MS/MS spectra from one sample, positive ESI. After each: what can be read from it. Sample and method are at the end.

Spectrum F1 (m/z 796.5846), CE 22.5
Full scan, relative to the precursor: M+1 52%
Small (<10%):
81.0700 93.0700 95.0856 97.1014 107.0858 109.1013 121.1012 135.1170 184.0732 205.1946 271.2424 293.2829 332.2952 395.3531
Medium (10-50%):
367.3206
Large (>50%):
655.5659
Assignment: Fragments are those of a phosphatidylethanolamine. Mass fits PE 40:4, C45H82NO8P, as [M+H]+. Observed at 583 s.
Peak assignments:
95.0856 C7H11+
367.3206 C23H43O3+
655.5659 C43H75O4+

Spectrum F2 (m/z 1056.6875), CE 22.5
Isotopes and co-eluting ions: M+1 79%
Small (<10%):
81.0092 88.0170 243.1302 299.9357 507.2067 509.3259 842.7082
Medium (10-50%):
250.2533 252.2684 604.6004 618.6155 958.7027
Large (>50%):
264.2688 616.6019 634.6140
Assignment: No annotation. Observed at 578 s.

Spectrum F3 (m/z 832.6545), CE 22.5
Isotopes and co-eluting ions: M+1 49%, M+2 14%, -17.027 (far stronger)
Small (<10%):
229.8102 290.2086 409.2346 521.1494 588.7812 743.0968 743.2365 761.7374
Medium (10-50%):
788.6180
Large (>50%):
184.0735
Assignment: No annotation. Observed at 576 s.

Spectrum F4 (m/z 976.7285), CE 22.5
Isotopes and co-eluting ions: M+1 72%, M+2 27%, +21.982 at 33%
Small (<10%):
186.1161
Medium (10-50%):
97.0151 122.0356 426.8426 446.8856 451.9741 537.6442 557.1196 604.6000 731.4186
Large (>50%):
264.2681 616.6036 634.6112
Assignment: No annotation. Observed at 580 s.

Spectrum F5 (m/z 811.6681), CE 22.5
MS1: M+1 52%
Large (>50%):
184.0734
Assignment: Likely formula C47H91N2O6P ([M+H]+, ion C47H92N2O6P+). Class: Sphingolipids. Observed at 583 s.
Peak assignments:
184.0734 C5H15NO4P+

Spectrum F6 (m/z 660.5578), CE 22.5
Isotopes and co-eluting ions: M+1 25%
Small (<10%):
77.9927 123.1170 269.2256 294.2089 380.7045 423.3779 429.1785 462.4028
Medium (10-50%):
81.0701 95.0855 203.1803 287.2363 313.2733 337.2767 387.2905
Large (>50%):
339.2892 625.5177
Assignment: Lipid: DG 38:5 (C41H70O5, [M+NH4]+). Observed at 578 s.
Peak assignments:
81.0701 C6H9+
95.0855 C7H11+
123.1170 C9H15+
203.1803 C15H23+
269.2256 C20H29+
287.2363 C20H31O+
313.2733 C19H37O3+
337.2767 C24H35N+•
339.2892 C21H39O3+
387.2905 C25H39O3+
625.5177 C41H69O4+ loss of H2O + NH3

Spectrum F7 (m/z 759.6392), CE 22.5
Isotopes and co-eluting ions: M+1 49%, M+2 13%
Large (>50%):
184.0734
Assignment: [M+H]+ of SM 38:1;O2, C43H87N2O6P. Observed at 573 s.
Peak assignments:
184.0734 C5H15NO4P+

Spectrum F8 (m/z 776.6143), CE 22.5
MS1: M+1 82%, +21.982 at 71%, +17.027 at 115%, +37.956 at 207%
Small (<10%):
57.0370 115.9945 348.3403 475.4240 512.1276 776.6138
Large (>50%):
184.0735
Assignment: [M+H]+ of PC 35:0, C43H86NO8P (rule-based lipid annotation). Observed at 576 s.
Peak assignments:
184.0735 C5H15NO4P+
776.6138 precursor

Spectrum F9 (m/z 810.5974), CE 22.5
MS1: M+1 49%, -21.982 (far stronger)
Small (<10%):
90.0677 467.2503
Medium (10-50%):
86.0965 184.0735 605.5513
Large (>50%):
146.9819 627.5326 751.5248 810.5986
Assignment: [M+Na]+ of PC 36:1, C44H86NO8P. This ion alone may not settle the call. Observed at 576 s.
Peak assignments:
86.0965 C5H12N+
146.9819 C2H5NaO4P+
751.5248 C41H77NaO8P+ loss of C3H9N
810.5986 precursor

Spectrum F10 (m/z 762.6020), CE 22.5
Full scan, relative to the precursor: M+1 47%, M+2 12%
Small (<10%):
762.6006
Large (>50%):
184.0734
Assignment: Likely formula C42H84NO8P ([M+H]+, ion C42H85NO8P+). Class: Glycerophospholipids. Observed at 575 s.
Peak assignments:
184.0734 C5H15NO4P+
762.6006 precursor

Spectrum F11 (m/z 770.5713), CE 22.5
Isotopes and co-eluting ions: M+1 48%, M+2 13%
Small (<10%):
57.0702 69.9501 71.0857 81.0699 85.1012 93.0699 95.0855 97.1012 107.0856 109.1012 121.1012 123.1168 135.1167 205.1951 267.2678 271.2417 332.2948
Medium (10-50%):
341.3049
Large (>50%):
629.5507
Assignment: PE 38:3, C43H80NO8P, [M+H]+; phosphatidylethanolamine by its class-specific fragments. Observed at 582 s.
Peak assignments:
95.0855 C7H11+
205.1951 C15H25+
271.2417 C20H31+
341.3049 C21H41O3+
629.5507 C41H73O4+

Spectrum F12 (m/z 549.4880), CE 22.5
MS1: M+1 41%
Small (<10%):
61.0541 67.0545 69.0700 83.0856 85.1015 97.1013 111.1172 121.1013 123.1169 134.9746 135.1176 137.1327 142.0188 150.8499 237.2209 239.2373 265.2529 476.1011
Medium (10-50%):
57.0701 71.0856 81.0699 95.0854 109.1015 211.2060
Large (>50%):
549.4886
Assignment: Likely formula C35H66O5 ([M+H-H2O]+, ion C35H65O4+). Class: Glycerolipids. Observed at 575 s.
Peak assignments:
57.0701 C4H9+
67.0545 C5H7+
69.0700 C5H9+
71.0856 C5H11+
81.0699 C6H9+
83.0856 C6H11+
85.1015 C6H13+
95.0854 C7H11+
97.1013 C7H13+
109.1015 C8H13+
111.1172 C8H15+
121.1013 C9H13+
123.1169 C9H15+
135.1176 C10H15+
137.1327 C10H17+
211.2060 C14H27O+
237.2209 C16H29O+
239.2373 C16H31O+
265.2529 C18H33O+
549.4886 precursor

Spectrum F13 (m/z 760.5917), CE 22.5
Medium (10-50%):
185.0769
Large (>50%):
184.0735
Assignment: Likely formula C42H82NO8P ([M+H]+, ion C42H83NO8P+). Class: Glycerophospholipids. Observed at 577 s.
Peak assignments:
184.0735 C5H15NO4P+

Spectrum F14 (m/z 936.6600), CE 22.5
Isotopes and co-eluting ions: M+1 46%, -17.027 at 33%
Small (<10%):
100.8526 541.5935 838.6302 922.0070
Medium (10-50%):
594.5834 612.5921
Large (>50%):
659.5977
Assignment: Level 4: C49H95NO13P+. Observed at 580 s.
Peak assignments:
594.5834 C38H76NO3+
612.5921 C38H78NO4+
659.5977 C43H79O4+

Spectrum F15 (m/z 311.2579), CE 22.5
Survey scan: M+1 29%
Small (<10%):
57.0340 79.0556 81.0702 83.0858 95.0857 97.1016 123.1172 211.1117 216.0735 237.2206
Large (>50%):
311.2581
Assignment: The ion is C19H35O3+. Class: Glycerolipids. Possibly formed in the source. Observed at 579 s.
Peak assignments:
57.0340 C3H5O+
81.0702 C6H9+
83.0858 C6H11+
95.0857 C7H11+
97.1016 C7H13+
123.1172 C9H15+
237.2206 C16H29O+ loss of C3H6O2
311.2581 precursor

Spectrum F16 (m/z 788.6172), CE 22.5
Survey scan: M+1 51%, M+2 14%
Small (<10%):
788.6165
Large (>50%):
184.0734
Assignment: [M+H]+ of PC 36:1, C44H86NO8P. Observed at 577 s.
Peak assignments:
184.0734 C5H15NO4P+
788.6165 precursor

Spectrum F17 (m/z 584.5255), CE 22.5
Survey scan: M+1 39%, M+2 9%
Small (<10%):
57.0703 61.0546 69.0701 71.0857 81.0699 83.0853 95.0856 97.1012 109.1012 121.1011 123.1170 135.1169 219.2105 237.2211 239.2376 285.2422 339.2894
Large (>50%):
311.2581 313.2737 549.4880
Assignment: Level 3: DG 16:0_16:1 | C35H66O5 | [M+NH4]+. Observed at 582 s.
Peak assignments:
83.0853 C6H11+
95.0856 C7H11+
237.2211 C16H29O+
239.2376 C16H31O+
285.2422 C17H33O3+
311.2581 C19H35O3+
313.2737 C19H37O3+
339.2894 C21H39O3+
549.4880 C35H65O4+ loss of H2O + NH3

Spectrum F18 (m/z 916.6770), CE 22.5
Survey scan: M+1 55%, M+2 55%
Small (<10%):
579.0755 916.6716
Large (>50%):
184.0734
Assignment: Level 3: PC 46:7 | C54H94NO8P | [M+H]+. Observed at 579 s.
Peak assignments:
184.0734 C5H15NO4P+
916.6716 precursor

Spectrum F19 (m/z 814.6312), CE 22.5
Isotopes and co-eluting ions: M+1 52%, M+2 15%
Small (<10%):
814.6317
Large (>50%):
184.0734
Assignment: Likely formula C46H88NO8P ([M+H]+, ion C46H89NO8P+). Class: Glycerophospholipids. Observed at 576 s.
Peak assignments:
184.0734 C5H15NO4P+
814.6317 precursor

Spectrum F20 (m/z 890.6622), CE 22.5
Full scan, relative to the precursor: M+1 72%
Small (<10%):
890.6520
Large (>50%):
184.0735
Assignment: Lipid: PC 44:6 (C52H92NO8P, [M+H]+). Observed at 573 s.
Peak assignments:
184.0735 C5H15NO4P+

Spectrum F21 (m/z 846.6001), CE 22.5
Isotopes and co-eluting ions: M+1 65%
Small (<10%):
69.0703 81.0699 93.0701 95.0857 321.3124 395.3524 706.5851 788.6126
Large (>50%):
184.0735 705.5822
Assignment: The ion is C49H85NO8P+. Class: Glycerophospholipids. Observed at 579 s.
Peak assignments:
184.0735 C5H15NO4P+
395.3524 C25H47O3+
705.5822 C47H77O4+

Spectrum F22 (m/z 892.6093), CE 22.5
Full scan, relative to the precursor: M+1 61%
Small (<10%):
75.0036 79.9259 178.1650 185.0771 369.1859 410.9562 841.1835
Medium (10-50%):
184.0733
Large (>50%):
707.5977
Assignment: Fragments are those of a phosphatidylserine. Mass fits PS 44:6, C50H86NO10P, as [M+H]+. Observed at 576 s.
Peak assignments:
369.1859 C26H25O2+

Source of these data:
Species: Homo sapiens
Mass spectrometer: Thermo Q Exactive Orbitrap
Run details: strain: HepG2; time: 24 h; method: Reversed phase; Acquity CSH C18 (100 x 2.1mm, 1.7um); treatment: untreated control; material: HepG2 cells; variable: Control
Study: Monophasic lipidomics extraction in cancer cell line
